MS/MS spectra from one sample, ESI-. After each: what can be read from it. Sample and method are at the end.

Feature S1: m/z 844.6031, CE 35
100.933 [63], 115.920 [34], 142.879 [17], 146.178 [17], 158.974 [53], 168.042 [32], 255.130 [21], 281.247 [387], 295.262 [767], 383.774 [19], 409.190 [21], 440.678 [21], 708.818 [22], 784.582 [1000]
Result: Head-group and chain ions give phosphatidylcholine: PC 18:1_19:1, C45H86NO8P, [M+HCOO]-. Double-bond positions are not determined. RT = 8.0 min.
Fragment ions: 281.247: C18H33O2- | 295.262: C19H35O2- | 784.582: C44H83NO8P- (loss of C2H4O2)

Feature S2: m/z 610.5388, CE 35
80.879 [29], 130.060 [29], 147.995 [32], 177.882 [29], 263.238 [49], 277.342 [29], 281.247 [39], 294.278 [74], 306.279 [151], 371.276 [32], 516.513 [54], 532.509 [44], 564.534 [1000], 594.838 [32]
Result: Ion formula C37H72NO5-; adduct and structure open. Class: Sphingolipids. RT = 8.3 min.
Fragment ions: 263.238: C18H31O- | 294.278: C19H36NO- | 306.279: C20H36NO- | 516.513: C35H66NO- (loss of C2H6O4) | 532.509: C35H66NO2- (loss of C2H6O3) | 564.534: C36H70NO3- (loss of CH2O2)

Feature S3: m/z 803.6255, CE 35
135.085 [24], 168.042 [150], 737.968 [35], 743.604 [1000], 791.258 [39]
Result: Lipid: SM 38:1;O2 (C43H87N2O6P, [M+HCOO]-). RT = 8.4 min.
Fragment ions: 168.042: C4H11NO4P- | 743.604: C42H84N2O6P- (loss of C2H4O2)

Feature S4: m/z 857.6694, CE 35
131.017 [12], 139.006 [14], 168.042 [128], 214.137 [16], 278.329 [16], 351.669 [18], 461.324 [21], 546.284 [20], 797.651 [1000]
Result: sphingomyelin; SM 42:2;O2; C47H93N2O6P; [M+HCOO]-. RT = 8.9 min.
Fragment ions: 168.042: C4H11NO4P- | 797.651: C46H90N2O6P- (loss of C2H4O2)

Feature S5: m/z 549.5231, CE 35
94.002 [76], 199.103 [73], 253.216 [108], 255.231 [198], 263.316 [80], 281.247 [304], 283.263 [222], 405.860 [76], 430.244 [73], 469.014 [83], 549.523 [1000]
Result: Likely formula C36H70O3 ([M-H]-, ion C36H69O3-). RT = 8.5 min.
Ranked candidates for C36H70O3 [M-H]-: 7% 18-hydroxyoctadecyl (Z)-octadec-9-enoate, CCCCCCCCC=CCCCCCCCC(=O)OCCCCCCCCCCCCCCCCCCO | 7% [(Z,12R)-12-hydroxyoctadec-9-enyl] octadecanoate, CCCCCCCCCCCCCCCCCC(=O)OCCCCCCCCC=CCC(O)CCCCCC | 5% hexadecanoyl icosanoate, CCCCCCCCCCCCCCCCCCCC(=O)OC(=O)CCCCCCCCCCCCCCC | 4% octadecanoyl octadecanoate, CCCCCCCCCCCCCCCCCC(=O)OC(=O)CCCCCCCCCCCCCCCCC | 77% something else
Fragment ions: 253.216: C16H29O2- | 255.231: C16H31O2- | 281.247: C18H33O2- | 283.263: C18H35O2- | 549.523: C36H69O3- (precursor)

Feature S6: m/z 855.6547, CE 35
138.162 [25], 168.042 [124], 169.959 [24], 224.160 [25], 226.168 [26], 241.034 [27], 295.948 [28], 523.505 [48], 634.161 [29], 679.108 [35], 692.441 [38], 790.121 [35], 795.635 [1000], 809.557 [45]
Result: Fragments are those of a sphingomyelin. Mass fits SM 42:3;O2, C47H91N2O6P, as [M+HCOO]-. Only the total of carbons and double bonds is known. RT = 8.3 min.
Fragment ions: 168.042: C4H11NO4P- | 523.505: C34H67O3- | 795.635: C46H88N2O6P- (loss of C2H4O2)

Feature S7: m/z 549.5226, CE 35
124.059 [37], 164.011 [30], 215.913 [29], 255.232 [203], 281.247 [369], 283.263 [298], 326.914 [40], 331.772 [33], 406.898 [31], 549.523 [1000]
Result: Likely formula C36H70O3 ([M-H]-, ion C36H69O3-). RT = 8.4 min.
Ranked candidates for C36H70O3 [M-H]-: 8% 18-hydroxyoctadecyl (Z)-octadec-9-enoate, CCCCCCCCC=CCCCCCCCC(=O)OCCCCCCCCCCCCCCCCCCO | 8% [(Z,12R)-12-hydroxyoctadec-9-enyl] octadecanoate, CCCCCCCCCCCCCCCCCC(=O)OCCCCCCCCC=CCC(O)CCCCCC | 5% hexadecanoyl icosanoate, CCCCCCCCCCCCCCCCCCCC(=O)OC(=O)CCCCCCCCCCCCCCC | 4% octadecanoyl octadecanoate, CCCCCCCCCCCCCCCCCC(=O)OC(=O)CCCCCCCCCCCCCCCCC | 75% something else
Fragment ions: 255.232: C16H31O2- | 281.247: C18H33O2- | 283.263: C18H35O2- | 549.523: C36H69O3- (precursor)

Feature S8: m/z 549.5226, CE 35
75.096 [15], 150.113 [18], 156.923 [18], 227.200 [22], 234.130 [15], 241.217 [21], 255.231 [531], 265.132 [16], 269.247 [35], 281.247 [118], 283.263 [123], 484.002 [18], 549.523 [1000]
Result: Likely formula C36H70O3 ([M-H]-, ion C36H69O3-). RT = 8.3 min.
Ranked candidates for C36H70O3 [M-H]-: 8% 18-hydroxyoctadecyl (Z)-octadec-9-enoate, CCCCCCCCC=CCCCCCCCC(=O)OCCCCCCCCCCCCCCCCCCO | 8% [(Z,12R)-12-hydroxyoctadec-9-enyl] octadecanoate, CCCCCCCCCCCCCCCCCC(=O)OCCCCCCCCC=CCC(O)CCCCCC | 5% hexadecanoyl icosanoate, CCCCCCCCCCCCCCCCCCCC(=O)OC(=O)CCCCCCCCCCCCCCC | 4% octadecanoyl octadecanoate, CCCCCCCCCCCCCCCCCC(=O)OC(=O)CCCCCCCCCCCCCCCCC | 75% something else
Fragment ions: 227.200: C14H27O2- | 255.231: C16H31O2- | 269.247: C17H33O2- | 281.247: C18H33O2- | 283.263: C18H35O2- | 549.523: C36H69O3- (precursor)

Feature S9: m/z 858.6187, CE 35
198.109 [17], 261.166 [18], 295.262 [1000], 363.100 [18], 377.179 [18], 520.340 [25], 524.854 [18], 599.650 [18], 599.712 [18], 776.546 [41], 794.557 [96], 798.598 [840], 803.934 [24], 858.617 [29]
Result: phosphatidylcholine; PC 19:1_19:1; C46H88NO8P; [M+HCOO]-. Chain lengths come from the fragments; sn-positions and double-bond positions are open. RT = 8.5 min.
Fragment ions: 295.262: C19H35O2- | 776.546: C41H79NO10P- (loss of C6H10) | 798.598: C45H85NO8P- (loss of C2H4O2) | 858.617: C47H89NO10P- (precursor)

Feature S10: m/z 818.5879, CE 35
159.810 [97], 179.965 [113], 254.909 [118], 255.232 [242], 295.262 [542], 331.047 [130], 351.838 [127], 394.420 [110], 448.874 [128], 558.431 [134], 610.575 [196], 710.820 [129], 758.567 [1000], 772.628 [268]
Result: Head-group and chain ions give phosphatidylcholine: PC 16:0_19:1, C43H84NO8P, [M+HCOO]-. Double-bond positions are not determined. RT = 8.1 min.
Fragment ions: 255.232: C16H31O2- | 295.262: C19H35O2- | 610.575: C38H76NO4- | 758.567: C42H81NO8P- (loss of C2H4O2)

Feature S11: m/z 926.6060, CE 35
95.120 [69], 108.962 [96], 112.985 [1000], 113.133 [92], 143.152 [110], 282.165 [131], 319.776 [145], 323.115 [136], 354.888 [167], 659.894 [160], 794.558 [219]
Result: Ion formula C48H90NNaO12P-; adduct and structure open. Another ion of the same compound would help confirm this. RT = 8.6 min.
Fragment ions: 112.985: C2H2NaO4- | 113.133: C8H17- | 282.165: C13H25NNaO4-

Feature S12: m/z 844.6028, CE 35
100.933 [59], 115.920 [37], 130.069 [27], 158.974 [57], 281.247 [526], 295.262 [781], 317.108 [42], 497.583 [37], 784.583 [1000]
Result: Lipid: PC 18:1_19:1 (C45H86NO8P, [M+HCOO]-). RT = 8.1 min.
Fragment ions: 281.247: C18H33O2- | 295.262: C19H35O2- | 784.583: C44H83NO8P- (loss of C2H4O2)

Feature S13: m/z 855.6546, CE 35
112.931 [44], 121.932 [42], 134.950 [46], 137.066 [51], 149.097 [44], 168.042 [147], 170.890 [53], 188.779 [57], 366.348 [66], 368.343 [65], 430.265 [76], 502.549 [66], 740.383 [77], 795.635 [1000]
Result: SM 42:3;O2, C47H91N2O6P, [M+HCOO]-; sphingomyelin by its class-specific fragments. Sum composition; the individual chains are not resolved. RT = 8.5 min.
Fragment ions: 149.097: C10H13O- | 168.042: C4H11NO4P- | 795.635: C46H88N2O6P- (loss of C2H4O2)

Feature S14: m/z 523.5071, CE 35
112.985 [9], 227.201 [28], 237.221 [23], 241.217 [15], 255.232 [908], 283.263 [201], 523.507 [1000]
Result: Likely formula C34H68O3 ([M-H]-, ion C34H67O3-). Class: Fatty Acyls. RT = 8.2 min.
Ranked candidates for C34H68O3 [M-H]-: 7% 12-hydroxyoctadecyl hexadecanoate, CCCCCCCCCCCCCCCC(=O)OCCCCCCCCCCCC(O)CCCCCC | 6% 7-hydroxyoctadecyl hexadecanoate, CCCCCCCCCCCCCCCC(=O)OCCCCCCC(O)CCCCCCCCCCC | 87% something else
Fragment ions: 255.232: C16H31O2- | 283.263: C18H35O2- | 523.507: C34H67O3- (precursor)

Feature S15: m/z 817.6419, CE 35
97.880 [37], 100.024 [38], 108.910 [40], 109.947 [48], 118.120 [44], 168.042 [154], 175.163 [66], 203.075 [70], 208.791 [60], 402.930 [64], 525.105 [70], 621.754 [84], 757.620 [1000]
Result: SM 39:1;O2, C44H89N2O6P, [M+HCOO]-; sphingomyelin by its class-specific fragments. Sum composition; the individual chains are not resolved. RT = 8.7 min.
Fragment ions: 168.042: C4H11NO4P- | 757.620: C43H86N2O6P- (loss of C2H4O2)

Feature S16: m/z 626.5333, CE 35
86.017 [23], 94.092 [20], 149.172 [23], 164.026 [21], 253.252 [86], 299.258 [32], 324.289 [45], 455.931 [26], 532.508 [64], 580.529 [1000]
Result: Ion formula C37H72NO6-; adduct and structure open. RT = 8.2 min.
Fragment ions: 253.252: C17H33O- | 324.289: C20H38NO2- | 532.508: C35H66NO2- (loss of C2H6O4) | 580.529: C36H70NO4- (loss of CH2O2)

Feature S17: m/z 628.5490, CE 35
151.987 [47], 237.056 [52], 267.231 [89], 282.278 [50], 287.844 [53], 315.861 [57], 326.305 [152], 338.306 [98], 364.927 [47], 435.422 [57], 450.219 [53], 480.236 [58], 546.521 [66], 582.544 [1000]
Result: Ion formula C37H74NO6-; adduct and structure open. RT = 8.1 min.
Fragment ions: 267.231: C17H31O2- | 282.278: C18H36NO- | 326.305: C20H40NO2- | 338.306: C21H40NO2- | 435.422: C29H55O2- | 546.521: C36H68NO2- (loss of CH6O4) | 582.544: C36H72NO4- (loss of CH2O2)

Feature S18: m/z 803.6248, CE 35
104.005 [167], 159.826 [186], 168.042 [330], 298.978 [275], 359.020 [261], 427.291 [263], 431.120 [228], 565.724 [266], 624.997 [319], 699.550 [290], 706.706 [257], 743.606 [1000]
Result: Level 3: SM 38:1;O2 | C43H87N2O6P | [M+HCOO]-. Sum composition; the individual chains are not resolved. RT = 8.4 min.
Fragment ions: 168.042: C4H11NO4P- | 743.606: C42H84N2O6P- (loss of C2H4O2)

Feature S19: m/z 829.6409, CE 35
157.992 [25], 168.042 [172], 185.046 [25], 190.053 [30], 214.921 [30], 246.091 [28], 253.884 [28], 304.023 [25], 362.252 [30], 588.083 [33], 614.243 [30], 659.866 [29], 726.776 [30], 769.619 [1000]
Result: Fragments are those of a sphingomyelin. Mass fits SM 40:2;O2, C45H89N2O6P, as [M+HCOO]-. Sum composition; the individual chains are not resolved. RT = 8.2 min.
Fragment ions: 168.042: C4H11NO4P- | 769.619: C44H86N2O6P- (loss of C2H4O2)

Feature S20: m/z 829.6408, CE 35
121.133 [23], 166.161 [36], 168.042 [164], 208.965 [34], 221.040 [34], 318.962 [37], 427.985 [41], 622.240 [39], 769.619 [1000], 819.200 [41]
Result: [M+HCOO]- of SM 40:2;O2, C45H89N2O6P (rule-based lipid annotation). Only the total of carbons and double bonds is known. RT = 8.3 min.
Fragment ions: 168.042: C4H11NO4P- | 769.619: C44H86N2O6P- (loss of C2H4O2)

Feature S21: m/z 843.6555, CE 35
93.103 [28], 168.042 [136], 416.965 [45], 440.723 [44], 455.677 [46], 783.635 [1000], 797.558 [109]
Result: SM 41:2;O2, C46H91N2O6P, [M+HCOO]-; sphingomyelin by its class-specific fragments. RT = 8.8 min.
Fragment ions: 168.042: C4H11NO4P- | 783.635: C45H88N2O6P- (loss of C2H4O2)

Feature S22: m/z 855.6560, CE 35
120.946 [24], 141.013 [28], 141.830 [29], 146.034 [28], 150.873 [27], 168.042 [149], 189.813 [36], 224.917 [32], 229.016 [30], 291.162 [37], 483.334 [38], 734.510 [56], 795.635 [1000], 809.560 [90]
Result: SM 42:3;O2, C47H91N2O6P, [M+HCOO]-; sphingomyelin by its class-specific fragments. RT = 8.4 min.
Fragment ions: 168.042: C4H11NO4P- | 795.635: C46H88N2O6P- (loss of C2H4O2)

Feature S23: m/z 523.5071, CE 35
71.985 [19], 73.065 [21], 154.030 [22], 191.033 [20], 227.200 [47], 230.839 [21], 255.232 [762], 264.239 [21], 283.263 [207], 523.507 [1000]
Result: Likely formula C34H68O3 ([M-H]-, ion C34H67O3-). Class: Fatty Acyls. RT = 8.3 min.
Ranked candidates for C34H68O3 [M-H]-: 7% 12-hydroxyoctadecyl hexadecanoate, CCCCCCCCCCCCCCCC(=O)OCCCCCCCCCCCC(O)CCCCCC | 6% 7-hydroxyoctadecyl hexadecanoate, CCCCCCCCCCCCCCCC(=O)OCCCCCCC(O)CCCCCCCCCCC | 87% something else
Fragment ions: 227.200: C14H27O2- | 255.232: C16H31O2- | 283.263: C18H35O2- | 523.507: C34H67O3- (precursor)

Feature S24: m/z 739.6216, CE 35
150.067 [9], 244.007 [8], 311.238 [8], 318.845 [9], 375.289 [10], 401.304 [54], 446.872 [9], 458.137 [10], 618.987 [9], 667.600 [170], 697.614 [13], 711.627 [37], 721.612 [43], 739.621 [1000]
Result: Tentative composition C48H83O5-. RT = 8.5 min.
Fragment ions: 311.238: C22H31O- | 375.289: C24H39O3- | 401.304: C26H41O3- | 667.600: C45H79O3- (loss of C3H4O2) | 697.614: C46H81O4- (loss of C2H2O) | 711.627: C47H83O4- (loss of CO) | 721.612: C48H81O4- (loss of H2O) | 739.621: C48H83O5- (precursor)

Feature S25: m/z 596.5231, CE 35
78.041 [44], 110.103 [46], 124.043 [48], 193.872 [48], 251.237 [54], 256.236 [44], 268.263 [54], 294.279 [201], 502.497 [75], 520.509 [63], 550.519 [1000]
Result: Tentative: Cer 35:1;O2 (C35H69NO3, [M+HCOO]-). Only the total of carbons and double bonds is known. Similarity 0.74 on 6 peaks. RT = 8.2 min.
Fragment ions: 251.237: C17H31O- | 268.263: C17H34NO- | 294.279: C19H36NO- | 502.497: C34H64NO- (loss of C2H6O4) | 520.509: C34H66NO2- (loss of C2H4O3) | 550.519: C35H68NO3- (loss of CH2O2)

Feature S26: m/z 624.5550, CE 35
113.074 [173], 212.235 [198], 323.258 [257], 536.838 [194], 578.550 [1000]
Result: Ion formula C38H74NO5-; adduct and structure open. Class: Sphingolipids. RT = 8.9 min.
Fragment ions: 323.258: C20H35O3- | 578.550: C37H72NO3- (loss of CH2O2)

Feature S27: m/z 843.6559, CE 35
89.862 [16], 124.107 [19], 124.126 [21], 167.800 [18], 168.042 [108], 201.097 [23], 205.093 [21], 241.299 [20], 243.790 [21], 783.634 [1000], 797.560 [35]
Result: Lipid: SM 41:2;O2 (C46H91N2O6P, [M+HCOO]-). Sum composition; the individual chains are not resolved. RT = 8.6 min.
Fragment ions: 168.042: C4H11NO4P- | 783.634: C45H88N2O6P- (loss of C2H4O2)

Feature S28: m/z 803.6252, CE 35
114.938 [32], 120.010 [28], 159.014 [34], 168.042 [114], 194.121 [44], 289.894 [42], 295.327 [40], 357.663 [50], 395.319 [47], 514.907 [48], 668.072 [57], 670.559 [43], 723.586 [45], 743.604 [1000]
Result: sphingomyelin; SM 38:1;O2; C43H87N2O6P; [M+HCOO]-. Sum composition; the individual chains are not resolved. RT = 8.3 min.
Fragment ions: 168.042: C4H11NO4P- | 743.604: C42H84N2O6P- (loss of C2H4O2)

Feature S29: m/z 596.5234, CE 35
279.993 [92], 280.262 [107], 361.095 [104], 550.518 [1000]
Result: Ion formula C36H70NO5-; adduct and structure open. Class: Sphingolipids. RT = 8.0 min.
Fragment ions: 280.262: C18H34NO- | 550.518: C35H68NO3- (loss of CH2O2)

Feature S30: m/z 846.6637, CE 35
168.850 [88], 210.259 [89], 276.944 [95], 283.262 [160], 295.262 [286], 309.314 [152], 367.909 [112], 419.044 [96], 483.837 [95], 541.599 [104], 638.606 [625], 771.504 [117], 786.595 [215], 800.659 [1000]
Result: Ion formula C47H92NO11-; adduct and structure open. RT = 8.8 min.
Fragment ions: 283.262: C18H35O2- | 295.262: C19H35O2- | 309.314: C21H41O- | 638.606: C40H80NO4- | 800.659: C46H90NO9- (loss of CH2O2)

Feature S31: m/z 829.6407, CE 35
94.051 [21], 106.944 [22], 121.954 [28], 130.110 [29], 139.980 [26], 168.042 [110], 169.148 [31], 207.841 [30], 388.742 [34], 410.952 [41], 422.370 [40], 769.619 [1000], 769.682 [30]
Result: Lipid: SM 40:2;O2 (C45H89N2O6P, [M+HCOO]-). Sum composition; the individual chains are not resolved. RT = 8.3 min.
Fragment ions: 168.042: C4H11NO4P- | 769.619: C44H86N2O6P- (loss of C2H4O2)

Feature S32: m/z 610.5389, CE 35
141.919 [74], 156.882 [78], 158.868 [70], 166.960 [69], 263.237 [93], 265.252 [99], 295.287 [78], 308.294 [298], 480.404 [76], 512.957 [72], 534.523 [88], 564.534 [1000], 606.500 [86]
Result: Ion formula C37H72NO5-; adduct and structure open. Class: Sphingolipids. RT = 8.7 min.
Fragment ions: 263.237: C18H31O- | 265.252: C18H33O- | 308.294: C20H38NO- | 480.404: C29H54NO4- | 534.523: C35H68NO2- (loss of C2H4O3) | 564.534: C36H70NO3- (loss of CH2O2)

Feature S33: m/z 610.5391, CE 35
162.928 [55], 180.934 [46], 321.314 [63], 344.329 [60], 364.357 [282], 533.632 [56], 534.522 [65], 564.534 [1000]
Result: Ion formula C37H72NO5-; adduct and structure open. Class: Sphingolipids. RT = 8.7 min.
Fragment ions: 321.314: C22H41O- | 364.357: C24H46NO- | 534.522: C35H68NO2- (loss of C2H4O3) | 564.534: C36H70NO3- (loss of CH2O2)

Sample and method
Sample origin: Homo sapiens
Instrument: Obitrap ID-X Tribrid
Time: 219 days post-mortem
Method: HILIC, negative ESI, metabolomics
Clinical group: deceased body donor
Material: tibial bone
Decomposition stage: Skeletonised
Data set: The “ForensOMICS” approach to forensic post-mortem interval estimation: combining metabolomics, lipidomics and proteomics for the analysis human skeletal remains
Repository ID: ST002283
